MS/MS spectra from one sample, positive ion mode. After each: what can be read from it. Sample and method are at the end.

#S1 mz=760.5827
86.0969 / 7 = C5H12N+; 98.9847 / 12 = H4O4P+; 125.0068 / 5; 135.1105 / 4; 177.1117 / 6; 184.0730 / 100 = C5H15NO4P+
185.0751 / 21; 275.1859 / 6 = C14H27O5+; 428.2348 / 5; 446.2983 / 6; 601.5209 / 5 = C39H69O4+ (C3H14NO4P lost); 639.4642 / 4
756.4029 / 4; 760.5765 / 12 = C42H83NO8P+ (precursor)
Identity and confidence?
PC 34:1, C42H82NO8P, [M+H]+; phosphatidylcholine by its class-specific fragments. Sum composition; the individual chains are not resolved. tR 10.8 min.

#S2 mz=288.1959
124.0872 / 12; 130.0643 / 18 = C9H8N+ (C9H18O2 lost); 146.0597 / 15 = C9H8NO+ (C9H18O lost); 147.0676 / 25 = C9H9NO+•; 148.0896 / 11; 166.0939 / 10
175.0638 / 88 = C10H9NO2+•; 176.0676 / 12; 186.0562 / 31; 187.0540 / 10; 188.0728 / 45; 200.0640 / 9
286.1809 / 14; 288.1964 / 100 = C18H26NO2+ (precursor)
Which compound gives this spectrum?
The ion is C18H26NO2+. tR 12.3 min.

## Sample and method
Source: Pseudomonas aeruginosa
Acquired on: maXis
Run details: strain: PACF09; treatment: bicarbonate
Study: Bicarbonate and Pseudomonas 3D
